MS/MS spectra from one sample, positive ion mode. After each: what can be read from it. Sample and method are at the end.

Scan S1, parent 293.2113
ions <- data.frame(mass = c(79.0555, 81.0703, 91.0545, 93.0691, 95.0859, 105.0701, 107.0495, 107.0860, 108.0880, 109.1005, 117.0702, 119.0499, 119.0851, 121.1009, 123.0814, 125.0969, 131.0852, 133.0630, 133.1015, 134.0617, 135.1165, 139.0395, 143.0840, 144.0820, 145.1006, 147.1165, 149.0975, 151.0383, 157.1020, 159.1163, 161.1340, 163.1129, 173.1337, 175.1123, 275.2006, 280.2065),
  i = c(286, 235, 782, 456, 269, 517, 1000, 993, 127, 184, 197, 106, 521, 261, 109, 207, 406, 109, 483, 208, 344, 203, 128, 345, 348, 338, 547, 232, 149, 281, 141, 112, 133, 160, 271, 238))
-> Likely formula C18H28O3 ([M+H]+, ion C18H29O3+). Retention time: 5.9 min.

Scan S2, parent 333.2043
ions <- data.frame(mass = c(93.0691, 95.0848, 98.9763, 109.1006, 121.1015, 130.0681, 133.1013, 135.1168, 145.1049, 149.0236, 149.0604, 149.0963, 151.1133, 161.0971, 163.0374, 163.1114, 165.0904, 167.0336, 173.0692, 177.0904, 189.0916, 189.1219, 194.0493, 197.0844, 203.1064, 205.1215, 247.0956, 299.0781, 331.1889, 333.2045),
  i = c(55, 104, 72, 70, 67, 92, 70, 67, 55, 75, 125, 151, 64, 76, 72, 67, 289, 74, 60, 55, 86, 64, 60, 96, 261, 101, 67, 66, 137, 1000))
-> Ion formula C18H30NaO4+; adduct and structure open. Another ion of the same compound would help confirm this. Retention time: 6.0 min.

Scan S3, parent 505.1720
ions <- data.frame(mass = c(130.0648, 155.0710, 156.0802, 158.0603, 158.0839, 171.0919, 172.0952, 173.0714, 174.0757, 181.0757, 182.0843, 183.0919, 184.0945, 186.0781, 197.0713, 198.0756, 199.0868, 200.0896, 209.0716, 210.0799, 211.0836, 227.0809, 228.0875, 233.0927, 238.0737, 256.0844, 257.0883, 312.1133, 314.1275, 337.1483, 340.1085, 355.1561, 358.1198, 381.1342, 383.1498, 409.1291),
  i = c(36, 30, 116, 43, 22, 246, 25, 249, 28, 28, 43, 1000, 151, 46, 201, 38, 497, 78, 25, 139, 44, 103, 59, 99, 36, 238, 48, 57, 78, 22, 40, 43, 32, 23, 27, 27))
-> Fragment formulas: 199.0868 C12H11N2O+, 197.0713 C12H9N2O+, 183.0919 C12H11N2+, 173.0714 C10H9N2O+, 171.0919 C11H11N2+, 156.0802 C11H10N+. Likely formula C26H24N4O7 ([M+H]+, ion C26H25N4O7+). Retention time: 6.0 min.
Candidates for C26H24N4O7 [M+H]+, with the chance of each: 0.18 Tryptoquialanine B, CC(=O)OC(C)c1nc2ccccc2c(=O)n1C1CC2(OC1=O)c1ccccc1N1C(=O)C(C)N(O)C12 | 0.08 CC(=O)ON1C(C)C(=O)N2c3ccccc3C3(CC(n4c(C(C)O)nc5ccccc5c4=O)C(=O)O3)C21 (in silico) | 0.74 something else

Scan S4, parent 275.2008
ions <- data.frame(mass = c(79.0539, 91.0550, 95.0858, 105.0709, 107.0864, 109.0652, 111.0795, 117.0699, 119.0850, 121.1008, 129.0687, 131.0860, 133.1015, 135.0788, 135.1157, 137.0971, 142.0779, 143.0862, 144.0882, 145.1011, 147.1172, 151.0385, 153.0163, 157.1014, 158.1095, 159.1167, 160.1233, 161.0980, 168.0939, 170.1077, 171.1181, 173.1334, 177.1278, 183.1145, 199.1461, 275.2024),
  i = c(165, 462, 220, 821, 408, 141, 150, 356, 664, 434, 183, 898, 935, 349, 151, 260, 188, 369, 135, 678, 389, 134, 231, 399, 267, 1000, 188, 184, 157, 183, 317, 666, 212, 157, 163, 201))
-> Ion formula C18H27O2+; adduct and structure open. Likely class: Fatty Acyls. Retention time: 6.0 min.

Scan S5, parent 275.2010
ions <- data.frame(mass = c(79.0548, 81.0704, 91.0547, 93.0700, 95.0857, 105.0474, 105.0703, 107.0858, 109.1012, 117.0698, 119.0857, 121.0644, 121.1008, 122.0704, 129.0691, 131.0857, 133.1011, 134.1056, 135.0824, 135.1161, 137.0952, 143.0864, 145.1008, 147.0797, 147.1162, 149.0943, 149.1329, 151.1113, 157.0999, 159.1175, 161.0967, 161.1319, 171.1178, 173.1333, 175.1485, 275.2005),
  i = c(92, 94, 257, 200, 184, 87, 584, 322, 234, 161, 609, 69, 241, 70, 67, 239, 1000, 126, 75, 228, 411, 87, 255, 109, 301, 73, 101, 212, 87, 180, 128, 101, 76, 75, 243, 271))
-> Peaks explained: 133.1011 C10H13+, 119.0857 C9H11+. Ion formula C18H27O2+; adduct and structure open. Likely class: Fatty Acyls. Retention time: 6.1 min.

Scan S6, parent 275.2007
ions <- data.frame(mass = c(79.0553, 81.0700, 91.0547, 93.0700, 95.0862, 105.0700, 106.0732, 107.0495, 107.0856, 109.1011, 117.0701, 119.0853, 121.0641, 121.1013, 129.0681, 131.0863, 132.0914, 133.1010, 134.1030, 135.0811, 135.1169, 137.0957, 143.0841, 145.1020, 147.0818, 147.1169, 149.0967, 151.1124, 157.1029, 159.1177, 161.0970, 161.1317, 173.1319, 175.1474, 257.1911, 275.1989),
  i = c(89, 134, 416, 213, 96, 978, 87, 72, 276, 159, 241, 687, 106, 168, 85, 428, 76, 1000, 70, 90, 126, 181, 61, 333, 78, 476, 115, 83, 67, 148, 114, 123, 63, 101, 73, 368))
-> Main product ions: 147.1169 C11H15+, 133.1010 C10H13+, 131.0863 C10H11+, 119.0853 C9H11+, 105.0700 C8H9+, 91.0547 C7H7+. Ion formula C18H27O2+; adduct and structure open. Retention time: 6.1 min.

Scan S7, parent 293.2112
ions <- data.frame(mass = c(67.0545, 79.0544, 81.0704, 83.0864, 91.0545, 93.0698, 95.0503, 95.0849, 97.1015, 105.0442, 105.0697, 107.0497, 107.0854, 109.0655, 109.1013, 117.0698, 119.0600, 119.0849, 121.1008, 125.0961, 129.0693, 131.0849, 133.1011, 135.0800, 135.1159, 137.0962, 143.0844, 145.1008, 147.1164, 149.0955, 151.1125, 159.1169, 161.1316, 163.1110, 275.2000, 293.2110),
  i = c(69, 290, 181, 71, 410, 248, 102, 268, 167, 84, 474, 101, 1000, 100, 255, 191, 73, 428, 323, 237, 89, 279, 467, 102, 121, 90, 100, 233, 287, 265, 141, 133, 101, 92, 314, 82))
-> Ion formula C18H29O3+; adduct and structure open. Retention time: 6.1 min.

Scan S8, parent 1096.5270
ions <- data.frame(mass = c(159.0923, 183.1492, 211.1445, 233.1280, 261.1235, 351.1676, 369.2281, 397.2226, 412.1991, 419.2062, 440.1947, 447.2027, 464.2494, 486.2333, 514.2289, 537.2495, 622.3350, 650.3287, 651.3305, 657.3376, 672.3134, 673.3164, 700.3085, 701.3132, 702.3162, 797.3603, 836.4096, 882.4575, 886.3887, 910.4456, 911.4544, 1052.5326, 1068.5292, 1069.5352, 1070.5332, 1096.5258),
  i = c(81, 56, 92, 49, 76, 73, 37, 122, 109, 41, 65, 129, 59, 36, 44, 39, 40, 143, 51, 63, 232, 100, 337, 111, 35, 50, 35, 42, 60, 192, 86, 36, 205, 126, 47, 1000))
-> Unassigned. Retention time: 6.1 min.

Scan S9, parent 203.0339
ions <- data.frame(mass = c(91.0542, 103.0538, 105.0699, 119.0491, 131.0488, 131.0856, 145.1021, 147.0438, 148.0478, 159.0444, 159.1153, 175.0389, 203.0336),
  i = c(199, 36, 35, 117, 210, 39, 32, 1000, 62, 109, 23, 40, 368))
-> Fragments: 159.0444 C10H7O2+, 147.0438 C9H7O2+, 131.0488 C9H7O+, 119.0491 C8H7O+. Ion formula C11H7O4+; adduct and structure open. Retention time: 6.3 min.

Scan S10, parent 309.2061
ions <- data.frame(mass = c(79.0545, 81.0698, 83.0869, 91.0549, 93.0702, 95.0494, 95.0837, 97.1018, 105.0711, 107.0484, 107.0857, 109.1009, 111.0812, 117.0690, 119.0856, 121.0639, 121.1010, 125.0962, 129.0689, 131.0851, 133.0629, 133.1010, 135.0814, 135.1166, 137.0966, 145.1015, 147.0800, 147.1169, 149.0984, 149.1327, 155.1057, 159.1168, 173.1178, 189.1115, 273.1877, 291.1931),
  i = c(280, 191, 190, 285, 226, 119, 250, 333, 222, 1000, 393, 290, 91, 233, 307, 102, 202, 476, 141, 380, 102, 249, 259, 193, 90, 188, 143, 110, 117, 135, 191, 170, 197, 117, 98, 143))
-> Ion formula C18H29O4+; adduct and structure open. Retention time: 6.4 min.

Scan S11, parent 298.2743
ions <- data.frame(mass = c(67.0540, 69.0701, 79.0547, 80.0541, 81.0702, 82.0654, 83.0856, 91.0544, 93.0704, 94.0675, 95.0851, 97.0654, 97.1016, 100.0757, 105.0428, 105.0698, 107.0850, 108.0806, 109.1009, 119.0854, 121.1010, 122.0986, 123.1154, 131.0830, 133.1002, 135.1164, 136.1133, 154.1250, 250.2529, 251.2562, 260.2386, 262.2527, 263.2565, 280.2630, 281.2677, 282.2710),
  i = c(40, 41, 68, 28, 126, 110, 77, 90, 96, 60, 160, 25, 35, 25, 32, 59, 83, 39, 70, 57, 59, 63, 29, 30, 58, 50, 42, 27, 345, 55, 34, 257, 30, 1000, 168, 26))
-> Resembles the [M+H]+ spectrum of SPB 17:1;O2 (m/z 286.2741); the precursor differs by +C. Likely C18H35NO2, observed as [M+H]+. The link is tentative. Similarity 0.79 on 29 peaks. Retention time: 6.4 min.

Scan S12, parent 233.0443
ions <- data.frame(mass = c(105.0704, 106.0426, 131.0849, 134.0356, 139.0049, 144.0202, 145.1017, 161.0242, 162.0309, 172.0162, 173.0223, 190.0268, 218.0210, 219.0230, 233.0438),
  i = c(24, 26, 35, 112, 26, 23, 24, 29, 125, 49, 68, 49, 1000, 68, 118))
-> Likely formula C12H8O5 ([M+H]+, ion C12H9O5+). Retention time: 6.5 min.
Candidates for C12H8O5 [M+H]+, with the chance of each: 0.06 8-Hydroxybergapten, COc1c2ccoc2c(O)c2oc(=O)ccc12 | 0.06 5-Hydroxyxanthotoxin, COc1c2occc2c(O)c2ccc(=O)oc12 | 0.03 6-hydroxy-5-methoxyfuro[2,3-h]chromen-2-one, COc1c(O)c2occc2c2oc(=O)ccc12 (in silico) | 0.85 something else

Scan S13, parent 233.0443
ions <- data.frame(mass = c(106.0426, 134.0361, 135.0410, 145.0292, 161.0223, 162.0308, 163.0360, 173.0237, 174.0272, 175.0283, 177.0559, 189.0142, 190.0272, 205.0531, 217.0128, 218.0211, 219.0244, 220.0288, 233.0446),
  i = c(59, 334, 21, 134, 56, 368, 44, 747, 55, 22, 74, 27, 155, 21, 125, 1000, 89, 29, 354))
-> Likely formula C12H8O5 ([M+H]+, ion C12H9O5+). Likely class: Coumarins and derivatives. Retention time: 6.6 min.
Candidates for C12H8O5 [M+H]+, with the chance of each: 0.06 8-Hydroxybergapten, COc1c2ccoc2c(O)c2oc(=O)ccc12 | 0.06 5-Hydroxyxanthotoxin, COc1c2occc2c(O)c2ccc(=O)oc12 | 0.03 6-hydroxy-5-methoxyfuro[2,3-h]chromen-2-one, COc1c(O)c2occc2c2oc(=O)ccc12 (in silico) | 0.85 something else

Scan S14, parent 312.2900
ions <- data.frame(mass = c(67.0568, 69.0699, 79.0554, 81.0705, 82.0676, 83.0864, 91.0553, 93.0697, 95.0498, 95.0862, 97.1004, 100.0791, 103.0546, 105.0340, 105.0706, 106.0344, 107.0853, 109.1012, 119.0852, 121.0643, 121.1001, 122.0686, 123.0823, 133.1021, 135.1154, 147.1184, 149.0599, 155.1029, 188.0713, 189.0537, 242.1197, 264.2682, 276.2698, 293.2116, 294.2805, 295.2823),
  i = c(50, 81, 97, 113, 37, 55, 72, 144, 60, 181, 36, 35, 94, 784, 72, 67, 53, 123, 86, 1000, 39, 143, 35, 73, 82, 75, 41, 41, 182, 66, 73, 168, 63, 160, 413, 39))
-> Fragment formulas: 121.0643 C8H9O+, 95.0862 C7H11+. Ion formula C19H38NO2+; adduct and structure open. Retention time: 6.6 min.

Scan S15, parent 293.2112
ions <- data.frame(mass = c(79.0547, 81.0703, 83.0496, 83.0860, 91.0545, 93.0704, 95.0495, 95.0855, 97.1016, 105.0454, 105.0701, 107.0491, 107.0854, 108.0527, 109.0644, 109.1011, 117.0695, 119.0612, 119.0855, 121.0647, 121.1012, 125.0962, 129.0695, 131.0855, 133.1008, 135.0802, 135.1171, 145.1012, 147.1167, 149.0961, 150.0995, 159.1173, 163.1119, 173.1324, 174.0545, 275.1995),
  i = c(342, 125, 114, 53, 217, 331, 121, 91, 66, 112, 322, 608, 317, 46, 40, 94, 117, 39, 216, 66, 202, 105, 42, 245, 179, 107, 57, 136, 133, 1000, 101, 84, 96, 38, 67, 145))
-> Likely formula C18H28O3 ([M+H]+, ion C18H29O3+). Retention time: 7.0 min.

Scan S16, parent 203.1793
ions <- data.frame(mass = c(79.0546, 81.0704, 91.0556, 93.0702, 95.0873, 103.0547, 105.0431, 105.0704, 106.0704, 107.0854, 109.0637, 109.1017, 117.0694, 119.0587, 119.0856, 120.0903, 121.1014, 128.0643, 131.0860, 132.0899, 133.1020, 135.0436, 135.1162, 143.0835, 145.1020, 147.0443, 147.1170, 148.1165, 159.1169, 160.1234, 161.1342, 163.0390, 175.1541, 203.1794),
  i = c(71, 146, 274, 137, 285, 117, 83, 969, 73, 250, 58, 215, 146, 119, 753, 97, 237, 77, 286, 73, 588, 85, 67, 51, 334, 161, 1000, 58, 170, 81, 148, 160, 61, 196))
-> Ion formula C15H23+; adduct and structure open. Retention time: 7.0 min.

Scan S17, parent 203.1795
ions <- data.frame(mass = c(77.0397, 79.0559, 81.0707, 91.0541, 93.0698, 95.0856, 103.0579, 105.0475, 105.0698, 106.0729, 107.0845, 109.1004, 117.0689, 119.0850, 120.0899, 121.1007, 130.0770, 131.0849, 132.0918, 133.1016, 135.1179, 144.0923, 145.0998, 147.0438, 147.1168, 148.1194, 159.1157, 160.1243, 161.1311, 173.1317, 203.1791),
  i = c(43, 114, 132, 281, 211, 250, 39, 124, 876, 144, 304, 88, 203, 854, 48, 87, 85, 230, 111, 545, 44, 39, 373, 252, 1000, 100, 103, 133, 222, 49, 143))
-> Main product ions: 147.1168 C11H15+, 133.1016 C10H13+, 119.0850 C9H11+, 105.0698 C8H9+. Ion formula C15H23+; adduct and structure open. Retention time: 7.0 min.

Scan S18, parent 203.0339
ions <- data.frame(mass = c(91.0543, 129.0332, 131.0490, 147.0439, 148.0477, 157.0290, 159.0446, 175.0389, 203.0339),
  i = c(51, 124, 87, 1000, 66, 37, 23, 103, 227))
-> Assigned ions: 147.0439 C9H7O2+, 129.0332 C9H5O+. Ion formula C11H7O4+; adduct and structure open. Retention time: 7.7 min.

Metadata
Source given for the study: food metagenome
Instrument: maXis
Method: dilution 1x
Extract: ethanol
Dataset: GFOP - Food - Plate16 fruit/veg
MassIVE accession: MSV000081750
